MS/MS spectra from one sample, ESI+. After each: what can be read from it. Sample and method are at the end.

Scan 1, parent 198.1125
71.049 4 = C4H7O+ (C6H9NO2 lost) / 95.086 4 = C7H11+ (C3H5NO3 lost) / 120.081 6 = C8H10N+ (C2H6O3 lost) / 121.065 6 = C8H9O+ (C2H7NO2 lost) / 123.080 6 / 124.076 38 = C7H10NO+ (C3H6O2 lost) / 137.060 5 = C8H9O2+ (C2H7NO lost) / 138.063 14 / 138.091 17 = C8H12NO+ (C2H4O2 lost) / 148.076 5 = C9H10NO+ (CH6O2 lost) /
166.086 62 = C9H12NO2+ (CH4O lost) / 180.102 10 = C10H14NO2+ (H2O lost) / 182.136 3 / 198.112 100 = precursor
Identity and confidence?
Composition C10H16NO3+; not identified further. Eluted at 4.0 min.

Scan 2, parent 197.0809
55.018 9 = C3H3O+ (C7H10O3 lost) / 79.054 15 = C6H7+ (C4H6O4 lost) / 91.054 4 = C7H7+ (C3H6O4 lost) / 95.049 6 = C6H7O+ (C4H6O3 lost) / 95.085 8 = C7H11+ (C3H2O4 lost) / 97.065 4 = C6H9O+ (C4H4O3 lost) / 105.070 5 = C8H9+ (C2H4O4 lost) / 107.049 12 = C7H7O+ (C3H6O3 lost) / 107.085 7 = C8H11+ (C2H2O4 lost) / 109.065 14 = C7H9O+ (C3H4O3 lost) /
109.101 4 = C8H13+ (C2O4 lost) / 123.044 5 = C7H7O2+ (C3H6O2 lost) / 123.080 38 / 133.065 8 = C9H9O+ (CH2O2 + H2O lost) / 133.101 5 / 135.117 5 / 137.060 59 = C8H9O2+ (C2H4O2 lost) / 137.096 12 / 139.075 4 = C8H11O2+ (C2H2O2 lost) / 151.075 100 = C9H11O2+ (CH2O2 lost) /
151.112 7 / 161.096 7 / 165.055 10 = C9H9O3+ (CH4O lost) / 169.086 87 = C9H13O3+ (CO lost) / 169.122 7 / 179.070 40 = C10H11O3+ (H2O lost) / 179.107 26 / 197.081 35 = precursor
Best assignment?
Composition C10H13O4+; not identified further. Eluted at 4.1 min.

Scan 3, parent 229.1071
79.054 4 = C6H7+ (C5H10O5 lost) / 105.070 5 = C8H9+ (C3H8O5 lost) / 109.065 6 = C7H9O+ (C4H8O4 lost) / 123.080 13 / 133.065 5 = C9H9O+ (C2H8O4 lost) / 137.060 17 = C8H9O2+ (C3H8O3 lost) / 151.075 45 = C9H11O2+ (C2H6O3 lost) / 155.070 4 = C8H11O3+ (C3H6O2 lost) / 157.101 4 / 165.091 5 = C10H13O2+ (CH2O2 + H2O lost) /
169.076 16 / 169.086 100 = C9H13O3+ (C2H4O2 lost) / 179.070 23 = C10H11O3+ (CH6O2 lost) / 183.102 4 = C10H15O3+ (CH2O2 lost) / 183.117 10 / 197.081 32 = C10H13O4+ (CH4O lost) / 201.092 8 / 201.127 5 / 202.078 46 / 203.083 9 /
211.097 6 = C11H15O4+ (H2O lost) / 211.111 5 / 215.091 12 = C10H15O5+ (CH2 lost)
Best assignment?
Likely formula C11H16O5 ([M+H]+, ion C11H17O5+). Eluted at 4.1 min.

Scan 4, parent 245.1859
72.081 100 = C4H10N+ (C8H15NO3 lost) / 86.096 19 = C5H12N+ (C7H13NO3 lost) / 125.096 4 = C8H13O+ (C4H12N2O2 lost) / 146.118 74 = C7H16NO2+ (C5H9NO lost) / 157.101 5 / 171.117 6 / 185.096 7 / 185.133 6 / 199.112 7 / 199.148 8 /
202.078 30 / 203.083 10 / 217.086 5 / 217.122 5 / 227.106 5 / 228.159 11 = C12H22NO3+ (NH3 lost) / 245.186 21 = precursor
Which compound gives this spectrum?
Likely formula C12H24N2O3 ([M+H]+, ion C12H25N2O3+). Likely class: Carboxylic acids and derivatives. Eluted at 4.0 min.
Ranked candidates for C12H24N2O3 [M+H]+: COC(=O)C(CC(C)C)NC(=O)C(N)C(C)C 19% | other 81%

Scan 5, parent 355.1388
119.086 8 = C9H11+ / 125.060 8 = C7H9O2+ / 173.096 8 = C12H13O+ (C5H10O7 lost) / 189.091 9 = C12H13O2+ (C5H10O6 lost) / 202.078 100 / 203.070 8 / 203.083 21 / 203.107 11 = C13H15O2+ (C4H8O6 lost) / 207.102 8 = C12H15O3+ (C5H8O5 lost) / 213.091 9 = C14H13O2+ (C3H10O6 lost) /
217.086 12 = C13H13O3+ (C4H10O5 lost) / 231.101 15 = C14H15O3+ (C3H8O5 lost) / 235.096 10 = C13H15O4+ (C4H8O4 lost) / 245.117 11 = C15H17O3+ (C2H6O5 lost) / 249.112 9 = C14H17O4+ (C3H6O4 lost) / 259.095 13 / 263.091 8 = C14H15O5+ (C3H8O3 lost) / 263.127 13 = C15H19O4+ (C2H4O4 lost) / 273.112 14 = C16H17O4+ (CH6O4 lost) / 277.070 10 = C14H13O6+ (C3H10O2 lost) /
277.105 18 / 291.086 8 = C15H15O6+ (C2H8O2 lost) / 291.122 23 = C16H19O5+ (CH2O2 + H2O lost) / 295.132 10 / 309.134 12 = C16H21O6+ (CH2O2 lost) / 319.117 16 = C17H19O6+ (2 H2O lost) / 323.129 15 / 337.126 29
Which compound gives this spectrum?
Likely formula C17H22O8 ([M+H]+, ion C17H23O8+). Eluted at 4.0 min.

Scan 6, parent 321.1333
157.102 14 = C12H13+ (C5H8O6 lost) / 187.112 15 = C13H15O+ (C4H6O5 lost) / 189.092 14 = C12H13O2+ (C5H8O4 lost) / 201.091 21 = C13H13O2+ (C4H8O4 lost) / 202.078 100 / 203.084 23 / 203.106 17 = C13H15O2+ (C4H6O4 lost) / 215.070 21 = C13H11O3+ (C4H10O3 lost) / 215.107 28 = C14H15O2+ (C3H6O4 lost) / 229.086 21 = C14H13O3+ (C3H8O3 lost) /
229.122 22 = C15H17O2+ (C2H4O4 lost) / 231.102 18 = C14H15O3+ (C3H6O3 lost) / 233.081 14 = C13H13O4+ (C4H8O2 lost) / 233.117 19 = C14H17O3+ (C3H4O3 lost) / 243.065 15 = C14H11O4+ (C3H10O2 lost) / 243.100 21 / 247.095 19 / 257.117 34 = C16H17O3+ (CH2O2 + H2O lost) / 261.076 15 = C14H13O5+ (C3H8O lost) / 261.111 16 = C15H17O4+ (C2H4O2 lost) /
261.127 29 / 275.090 22 / 275.126 41 / 289.120 35 / 303.086 14 / 303.123 31 = C17H19O5+ (H2O lost) / 303.136 16 / 304.119 15
Which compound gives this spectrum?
Likely formula C17H20O6 ([M+H]+, ion C17H21O6+). Eluted at 3.9 min.

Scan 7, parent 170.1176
55.054 10 = C4H7+ (C5H9NO2 lost) / 57.070 4 = C4H9+ (C5H7NO2 lost) / 67.054 9 = C5H7+ (C4H9NO2 lost) / 69.033 4 = C4H5O+ (C5H11NO lost) / 79.054 11 = C6H7+ (C3H9NO2 lost) / 81.070 5 = C6H9+ (C3H7NO2 lost) / 83.086 32 = C6H11+ (C3H5NO2 lost) / 86.060 6 = C4H8NO+ (C5H8O lost) / 93.070 9 = C7H9+ (C2H7NO2 lost) / 97.101 52 = C7H13+ (C2H3NO2 lost) /
100.076 4 = C5H10NO+ (C4H6O lost) / 100.112 6 = C6H14N+ (C3H2O2 lost) / 107.086 45 = C8H11+ (CH5NO2 lost) / 109.101 6 = C8H13+ (CH3NO2 lost) / 111.080 2 = C7H11O+ (C2H5NO lost) / 117.070 2 = C9H9+ (2 H2O + NH3 lost) / 124.112 23 = C8H14N+ (CH2O2 lost) / 125.096 55 = C8H13O+ (CH3NO lost) / 135.080 31 = C9H11O+ (H2O + NH3 lost) / 142.123 35 = C8H16NO+ (CO lost) /
152.107 9 = C9H14NO+ (H2O lost) / 153.091 22 = C9H13O2+ (NH3 lost) / 170.118 100 = precursor
Annotation?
Composition C9H16NO2+; not identified further. Eluted at 3.7 min.

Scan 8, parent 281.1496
74.060 31 = C3H8NO+ / 84.044 5 = C4H6NO+ (C10H15NO3 lost) / 120.081 35 = C8H10N+ (C6H11NO4 lost) / 180.102 100 = C10H14NO2+ (C4H7NO2 lost) / 202.078 14 / 221.128 14 = C12H17N2O2+ (C2H4O2 lost) / 249.123 4 = C13H17N2O3+ (CH4O lost) / 263.141 5 / 281.151 36 = precursor
Annotation?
Likely formula C14H20N2O4 ([M+H]+, ion C14H21N2O4+). Eluted at 3.7 min.
Ranked candidates for C14H20N2O4 [M+H]+: COC(=O)C(Cc1ccccc1)NC(=O)C(N)C(C)O (in silico) 17% | other 83%

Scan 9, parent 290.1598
101.060 17 = C5H9O2+ (C8H15NO4 lost) / 109.065 9 = C7H9O+ (C6H15NO5 lost) / 111.044 10 = C6H7O2+ (C7H17NO4 lost) / 127.075 27 = C7H11O2+ (C6H13NO4 lost) / 139.112 15 = C9H15O+ (C4H9NO5 lost) / 157.122 5 = C9H17O2+ (C4H7NO4 lost) / 167.107 16 = C10H15O2+ (C3H9NO4 lost) / 169.086 100 = C9H13O3+ (C4H11NO3 lost) / 185.117 15 = C10H17O3+ (C3H7NO3 lost) / 202.078 31 /
203.083 6 / 227.128 41 = C12H19O4+ (CH5NO2 lost) / 255.123 5 = C13H19O5+ (H2O + NH3 lost) / 273.134 21 = C13H21O6+ (NH3 lost) / 290.158 16 = precursor
What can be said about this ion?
Likely formula C13H20O6 ([M+NH4]+, ion C13H24NO6+). Eluted at 3.6 min.
Ranked candidates for C13H20O6 [M+NH4]+: 6,8-dioxotridecanedioic acid, O=C(O)CCCCC(=O)CC(=O)CCCCC(=O)O 5% | CCC1CC(=O)OC(C)CC(=O)OC(C)CC(=O)O1 3% | CC(C)(CC(=O)CC(=O)CC(C)(C)C(=O)O)C(=O)O (in silico) 3% | other 89%

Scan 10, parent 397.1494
201.091 13 = C13H13O2+ (C6H12O7 lost) / 202.078 100 / 203.083 18 / 213.091 12 = C14H13O2+ (C5H12O7 lost) / 215.107 16 = C14H15O2+ (C5H10O7 lost) / 227.107 14 = C15H15O2+ (C4H10O7 lost) / 229.086 12 = C14H13O3+ (C5H12O6 lost) / 231.102 15 = C14H15O3+ (C5H10O6 lost) / 241.086 13 / 245.081 19 = C14H13O4+ (C5H12O5 lost) /
245.117 15 = C15H17O3+ (C4H8O6 lost) / 259.096 17 = C15H15O4+ (C4H10O5 lost) / 273.112 20 = C16H17O4+ (C3H8O5 lost) / 277.107 12 = C15H17O5+ (C4H8O4 lost) / 287.092 13 = C16H15O5+ (C3H10O4 lost) / 287.128 14 = C17H19O4+ (C2H6O5 lost) / 291.086 13 = C15H15O6+ (C4H10O3 lost) / 291.123 13 = C16H19O5+ (C3H6O4 lost) / 301.106 20 = C17H17O5+ (C2H8O4 lost) / 315.122 25 = C18H19O5+ (CH6O4 lost) /
319.116 32 / 333.132 25 / 337.132 12 / 351.143 21 = C18H23O7+ (CH2O2 lost) / 361.126 25 / 365.134 34 / 379.144 33 / 397.148 72 = precursor
What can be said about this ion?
Likely formula C19H24O9 ([M+H]+, ion C19H25O9+). Eluted at 4.1 min.

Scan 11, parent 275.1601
84.044 18 = C4H6NO+ (C8H17NO4 lost) / 86.096 79 = C5H12N+ (C7H11NO5 lost) / 130.050 9 = C5H8NO3+ (C7H15NO2 lost) / 146.118 100 = C7H16NO2+ (C5H7NO3 lost) / 175.087 5 / 184.133 4 = C10H18NO2+ (C2H5NO3 lost) / 198.113 5 = C10H16NO3+ (C2H7NO2 lost) / 202.078 7 / 212.128 9 = C11H18NO3+ (CH5NO2 lost) / 258.134 15 = C12H20NO5+ (NH3 lost) /
275.160 30 = precursor
What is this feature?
Level 3: related to the [M+H]+ ion of gamma-Glutamylleucine, CC(C)CC(NC(=O)CCC(N)C(=O)O)C(=O)O, with +CH2 (+14.0157 Da). So [M+H]+ of C12H22N2O5. Reads as one more CH2 (methylated form or homolog). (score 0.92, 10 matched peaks). Eluted at 3.6 min.

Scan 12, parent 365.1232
201.091 14 = C13H13O2+ (C5H8O6 lost) / 202.078 100 / 203.083 22 / 203.107 11 = C13H15O2+ (C5H6O6 lost) / 213.091 13 = C14H13O2+ (C4H8O6 lost) / 215.107 13 = C14H15O2+ (C4H6O6 lost) / 227.107 12 = C15H15O2+ (C3H6O6 lost) / 231.101 18 = C14H15O3+ (C4H6O5 lost) / 241.086 15 = C15H13O3+ (C3H8O5 lost) / 245.081 11 = C14H13O4+ (C4H8O4 lost) /
245.117 12 = C15H17O3+ (C3H4O5 lost) / 255.102 11 = C16H15O3+ (C2H6O5 lost) / 259.096 22 = C15H15O4+ (C3H6O4 lost) / 273.110 15 / 277.107 10 = C15H17O5+ (C3H4O3 lost) / 283.097 11 = C17H15O4+ (CH6O4 lost) / 287.092 13 = C16H15O5+ (C2H6O3 lost) / 301.105 30 / 301.144 13 / 305.114 12 /
319.118 23 = C17H19O6+ (CH2O2 lost) / 329.101 19 = C18H17O6+ (2 H2O lost) / 329.139 13 / 333.108 18 / 333.145 34 / 342.052 19 / 347.117 35 / 347.158 31
Which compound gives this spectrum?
Composition C18H21O8+; not identified further. Eluted at 3.6 min.

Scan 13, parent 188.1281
83.086 4 = C6H11+ (C3H7NO3 lost) / 97.101 9 = C7H13+ (C2H5NO3 lost) / 107.086 10 = C8H11+ (CH7NO3 lost) / 124.112 4 = C8H14N+ (CH2O2 + H2O lost) / 125.096 15 = C8H13O+ (CH5NO2 lost) / 135.081 11 = C9H11O+ (2 H2O + NH3 lost) / 142.123 13 = C8H16NO+ (CH2O2 lost) / 153.091 12 = C9H13O2+ (H2O + NH3 lost) / 170.118 100 = C9H16NO2+ (H2O lost)
Which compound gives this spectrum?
Likely formula C9H17NO3 ([M+H]+, ion C9H18NO3+). Likely class: Fatty Acyls. Eluted at 3.7 min.
Ranked candidates for C9H17NO3 [M+H]+: 9-amino-9-oxononanoic acid, NC(=O)CCCCCCCC(=O)O 52% | 8-amino-7-oxononanoic acid, CC(N)C(=O)CCCCCC(=O)O 7% | 8-amino-2-methyl-8-oxooctanoic acid, CC(CCCCCC(N)=O)C(=O)O 5% | other 36%

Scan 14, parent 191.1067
69.033 2 = C4H5O+ (C8H10O lost) / 91.054 4 = C7H7+ (C5H8O2 lost) / 93.070 2 = C7H9+ (C5H6O2 lost) / 105.070 5 = C8H9+ (C4H6O2 lost) / 107.049 4 = C7H7O+ (C5H8O lost) / 107.086 4 = C8H11+ (C4H4O2 lost) / 117.070 7 = C9H9+ (C3H6O2 lost) / 119.086 7 = C9H11+ (C3H4O2 lost) / 121.065 7 = C8H9O+ (C4H6O lost) / 121.101 9 = C9H13+ (C3H2O2 lost) /
131.049 4 = C9H7O+ (C3H8O lost) / 131.086 17 = C10H11+ (C2H4O2 lost) / 133.101 3 = C10H13+ (C2H2O2 lost) / 135.081 10 = C9H11O+ (C3H4O lost) / 135.117 2 = C10H15+ (C2O2 lost) / 145.065 7 = C10H9O+ (C2H6O lost) / 145.101 19 = C11H13+ (CH2O2 lost) / 147.081 4 = C10H11O+ (C2H4O lost) / 147.117 4 = C11H15+ (CO2 lost) / 149.060 6 = C9H9O2+ (C3H6 lost) /
149.096 41 = C10H13O+ (C2H2O lost) / 159.081 4 = C11H11O+ (CH4O lost) / 163.076 15 = C10H11O2+ (C2H4 lost) / 163.112 12 = C11H15O+ (CO lost) / 167.977 3 / 173.060 5 / 173.096 10 = C12H13O+ (H2O lost) / 191.107 100 = precursor
Which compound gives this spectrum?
Composition C12H15O2+; not identified further. Eluted at 3.9 min.

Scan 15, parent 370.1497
109.065 5 = C7H9O+ / 202.078 100 / 203.083 23 / 220.096 5 = C12H14NO3+ (C5H10O5 lost) / 246.113 6 = C14H16NO3+ (C3H8O5 lost) / 274.107 5 = C15H16NO4+ (C2H8O4 lost) / 278.102 7 = C14H16NO5+ (C3H8O3 lost) / 292.083 5 / 292.119 11 = C15H18NO5+ (C2H6O3 lost) / 296.113 9 = C14H18NO6+ (C3H6O2 lost) /
306.100 8 / 310.092 5 = C14H16NO7+ (C3H8O lost) / 310.128 9 = C15H20NO6+ (C2H4O2 lost) / 320.077 7 / 320.113 8 = C16H18NO6+ (CH6O2 lost) / 324.110 10 / 324.144 11 = C16H22NO6+ (CH2O2 lost) / 334.095 7 / 334.129 9 = C17H20NO6+ (2 H2O lost) / 335.112 7 = C17H19O7+ (H2O + NH3 lost) /
338.087 8 / 338.123 17 = C16H20NO7+ (CH4O lost) / 352.102 19 / 352.139 28 = C17H22NO7+ (H2O lost) / 352.176 10 / 353.123 11 = C17H21O8+ (NH3 lost) / 353.158 5 / 370.148 66 = precursor
Which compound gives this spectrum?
Tentative composition C17H24NO8+. Eluted at 3.6 min.

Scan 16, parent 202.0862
142.159 6 / 160.076 100 = C10H10NO+ (C2H2O lost) / 170.060 8 = C11H8NO+ (CH4O lost) / 202.087 42
Best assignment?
Composition C12H12NO2+; not identified further. Likely class: Indoles and derivatives. Eluted at 3.7 min.

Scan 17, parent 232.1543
69.070 12 = C5H9+ (C6H13NO4 lost) / 87.044 7 = C4H7O2+ (C7H15NO2 lost) / 96.081 4 = C6H10N+ (C5H12O4 lost) / 114.091 100 = C6H12NO+ (C5H10O3 lost) / 129.091 17 = C7H13O2+ (C4H9NO2 lost) / 146.118 64 = C7H16NO2+ (C4H6O2 lost) / 200.128 21 = C10H18NO3+ (CH4O lost) / 202.078 9 / 214.144 28 = C11H20NO3+ (H2O lost) / 232.154 59 = precursor
Which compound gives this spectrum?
Composition C11H22NO4+; not identified further. Eluted at 3.7 min.

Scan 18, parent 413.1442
83.049 10 = C5H7O+ / 86.097 9 / 99.044 8 = C5H7O2+ / 177.091 8 = C11H13O2+ / 202.078 100 / 203.084 20 / 205.086 8 = C12H13O3+ / 213.091 10 = C14H13O2+ / 217.086 9 = C13H13O3+ (C6H12O7 lost) / 219.102 8 = C13H15O3+ (C6H10O7 lost) /
231.101 8 = C14H15O3+ (C5H10O7 lost) / 247.096 11 = C14H15O4+ (C5H10O6 lost) / 271.097 9 = C16H15O4+ (C3H10O6 lost) / 273.112 10 = C16H17O4+ (C3H8O6 lost) / 285.113 11 = C17H17O4+ (C2H8O6 lost) / 289.107 13 = C16H17O5+ (C3H8O5 lost) / 299.092 8 = C17H15O5+ (C2H10O5 lost) / 317.102 11 = C17H17O6+ (C2H8O4 lost) / 331.118 11 = C18H19O6+ (CH6O4 lost) / 335.113 14 = C17H19O7+ (C2H6O3 lost) /
349.129 13 = C18H21O7+ (CH2O2 + H2O lost) / 353.123 9 = C17H21O8+ (C2H4O2 lost) / 363.109 14 / 377.124 18 = C19H21O8+ (2 H2O lost) / 381.135 10 / 395.099 8 / 395.137 21 / 395.183 8
Annotation?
Likely formula C19H24O10 ([M+H]+, ion C19H25O10+). Eluted at 3.9 min.

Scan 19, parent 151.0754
43.018 6 = C2H3O+ (C7H8O lost) / 67.054 2 = C5H7+ (C4H4O2 lost) / 79.054 2 = C6H7+ (C3H4O2 lost) / 81.033 23 = C5H5O+ (C4H6O lost) / 81.070 3 = C6H9+ (C3H2O2 lost) / 95.086 11 = C7H11+ (C2O2 lost) / 105.070 11 = C8H9+ (CH2O2 lost) / 107.085 3 = C8H11+ (CO2 lost) / 109.065 8 = C7H9O+ (C2H2O lost) / 123.080 54 /
128.019 7 / 133.065 6 = C9H9O+ (H2O lost) / 141.091 11 / 146.030 2 / 151.075 100 = precursor
Identity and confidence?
Composition C9H11O2+; not identified further. Eluted at 3.7 min.

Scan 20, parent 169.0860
79.054 4 = C6H7+ (C3H6O3 lost) / 81.070 12 = C6H9+ (C3H4O3 lost) / 91.054 2 = C7H7+ (C2H6O3 lost) / 95.049 14 = C6H7O+ (C3H6O2 lost) / 95.085 15 = C7H11+ (C2H2O3 lost) / 105.070 8 = C8H9+ (CH2O2 + H2O lost) / 109.065 31 = C7H9O+ (C2H4O2 lost) / 111.044 5 = C6H7O2+ (C3H6O lost) / 123.080 55 / 127.075 4 = C7H11O2+ (C2H2O lost) /
133.065 4 = C9H9O+ (2 H2O lost) / 141.091 6 = C8H13O2+ (CO lost) / 151.039 3 / 151.075 35 = C9H11O2+ (H2O lost) / 169.086 100 = precursor
What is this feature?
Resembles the [M+H]+ spectrum of Terrein (CC=CC1=CC(=O)C(O)C1O, m/z 155.0703); the precursor differs by +CH2. Likely C9H12O3, observed as [M+H]+. Likely change: one more CH2 (methylated form or homolog). Treat the relationship as a lead only. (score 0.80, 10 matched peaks). Eluted at 3.7 min.

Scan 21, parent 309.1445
84.044 13 = C4H6NO+ / 86.096 7 = C5H12N+ / 120.081 89 = C8H10N+ (C7H11NO5 lost) / 121.065 5 = C8H9O+ (C7H12N2O4 lost) / 130.050 6 = C5H8NO3+ (C10H13NO2 lost) / 163.075 7 = C10H11O2+ (C5H10N2O3 lost) / 180.102 100 = C10H14NO2+ (C5H7NO3 lost) / 186.091 7 = C12H12NO+ (C3H9NO4 lost) / 196.097 8 = C10H14NO3+ (C5H7NO2 lost) / 202.078 13 /
246.112 5 = C14H16NO3+ (CH5NO2 lost) / 292.118 12 = C15H18NO5+ (NH3 lost) / 309.145 29 = precursor
Which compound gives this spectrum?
Likely formula C15H20N2O5 ([M+H]+, ion C15H21N2O5+). Likely class: Carboxylic acids and derivatives. Eluted at 3.9 min.
Ranked candidates for C15H20N2O5 [M+H]+: COC(=O)C(Cc1ccccc1)NC(=O)CCC(N)C(=O)O (in silico) 23% | other 77%

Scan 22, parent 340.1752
80.050 4 = C5H6N+ / 88.039 44 = C3H6NO2+ / 95.086 5 = C7H11+ / 140.071 5 = C7H10NO2+ / 141.091 3 = C8H13O2+ (C9H13NO4 lost) / 175.112 8 = C12H15O+ (C5H11NO5 lost) / 179.107 4 = C11H15O2+ (C6H11NO4 lost) / 200.092 4 = C9H14NO4+ (C8H12O2 lost) / 202.078 10 / 202.123 4 = C13H16NO+ (C4H10O5 lost) /
203.084 2 / 203.107 15 = C13H15O2+ (C4H11NO4 lost) / 207.138 4 = C13H19O2+ (C4H7NO4 lost) / 220.133 3 = C13H18NO2+ (C4H8O4 lost) / 230.117 3 = C14H16NO2+ (C3H10O4 lost) / 235.133 5 = C14H19O3+ (C3H7NO3 lost) / 248.128 2 = C14H18NO3+ (C3H8O3 lost) / 262.144 4 = C15H20NO3+ (C2H6O3 lost) / 266.139 3 = C14H20NO4+ (C3H6O2 lost) / 280.118 3 = C14H18NO5+ (C3H8O lost) /
280.155 13 = C15H22NO4+ (C2H4O2 lost) / 290.103 2 / 294.135 2 / 308.113 5 / 308.149 2 = C16H22NO5+ (CH4O lost) / 322.128 7 / 322.166 6 = C17H24NO5+ (H2O lost) / 340.175 100 = precursor
Annotation?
Likely formula C17H25NO6 ([M+H]+, ion C17H26NO6+). Eluted at 3.9 min.

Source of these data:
Listed for the study as a whole: Synechococcus, environmental samples
Acquired on: Orbitrap Exploris 480
Method: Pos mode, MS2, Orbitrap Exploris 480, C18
Material: DOM extract with low algal extract (5 ug)
Data set: DOM Interlab Ring Trial LCMS - Lab 26
Tags: LCMS, DOM, Algal, Interlab
Accession: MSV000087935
